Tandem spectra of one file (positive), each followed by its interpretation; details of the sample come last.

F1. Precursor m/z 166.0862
120.081	100	C8H10N+ loss of CH2O2
103.053	41	C8H7+ loss of CH5NO2
121.083	40
135.101	16
166.084	14
143.052	12
131.044	11
154.055	11
137.035	11
104.049	10	C7H6N+ loss of C2H6O2
116.973	10
98.062	10
133.013	10
118.064	10	C8H8N+ loss of CH4O2
The ion is C9H12NO2+. RT 41 s.
Chance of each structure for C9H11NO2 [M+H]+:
- Phenylalanine, NC(Cc1ccccc1)C(=O)O (0.07)
- 2,3,5,6-tetrahydro-1H-indole-2-carboxylic acid, O=C(O)C1CC2=CCCC=C2N1 (0.03)
- 3,3a,4,5-tetrahydro-2H-indole-2-carboxylic acid, O=C(O)C1CC2CCC=CC2=N1 (0.03)
- not listed (0.87)

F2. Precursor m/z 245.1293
245.128	100	C14H17N2O2+ (precursor)
154.073	56	C7H10N2O2+•
120.080	33	C8H10N+ loss of C6H7NO2
153.065	13	C7H9N2O2+ loss of C7H8
155.075	11
217.132	11	C13H17N2O+ loss of CO
121.083	11
131.050	9
112.026	9	C4H4N2O2+•
148.076	7
172.110	7
198.124	7
201.147	6
193.117	5
The ion is C14H17N2O2+. RT 216 s.
Chance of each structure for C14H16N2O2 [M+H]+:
- cyclo(L-Phe-D-Pro), O=C1NC(Cc2ccccc2)C(=O)N2CCCC12 (0.25)
- not listed (0.75)

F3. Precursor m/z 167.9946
167.993	100	C7H6NS2+ (precursor)
135.014	36	C7H5NS+•
136.020	14	C7H6NS+ loss of S
109.010	11	C6H5S+ loss of CHNS
124.021	6	C6H6NS+ loss of CS
110.019	6	C6H6S+•
108.003	3
134.004	3	C7H4NS+ loss of H2S
137.010	3
106.990	2
125.026	2
151.020	1
153.081	1
151.997	1
2-Mercaptobenzothiazole, Sc1nc2ccccc2s1; C7H5NS2, [M+H]+. No standard was run. Likely class: Benzothiazoles. RT 302 s.
Chance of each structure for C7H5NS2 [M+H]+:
- 2-Mercaptobenzothiazole, Sc1nc2ccccc2s1 (0.90)
- not listed (0.10)

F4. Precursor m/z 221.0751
221.074	100	C11H13N2OS+ (precursor)
177.048	50	C9H9N2S+ loss of C2H4O
150.035	26
109.010	12	C6H5S+ loss of C5H8N2O
136.022	11
178.051	7
175.032	6	C9H7N2S+ loss of C2H6O
151.038	4
164.079	4
189.081	4
144.067	4
106.062	4
198.952	3
135.078	3
2-(4-Morpholinyl)benzothiazole, c1ccc2sc(N3CCOCC3)nc2c1; C11H12N2OS, [M+H]+. No standard was run. Likely class: Benzothiazoles. RT 312 s.
Chance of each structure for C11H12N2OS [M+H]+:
- 2-(4-Morpholinyl)benzothiazole, c1ccc2sc(N3CCOCC3)nc2c1 (0.90)
- not listed (0.10)

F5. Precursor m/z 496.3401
184.073	100	C5H15NO4P+
496.339	35
125.000	10	C2H6O4P+
185.077	6
313.274	4
494.338	4
287.176	3
184.163	3
356.996	3
126.005	3
184.118	3
258.114	3
310.929	3
98.985	3
The ion is C24H51NO7P+. Likely class: Glycerophospholipids. RT 537 s.

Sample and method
Organism or sample type: Actinomyces naeslundii
MS platform: maXis
Run details: time: 72 h; medium: SHI medium; material: bacterial culture extract
Data set: Actinomyces naeslundi oral isolate
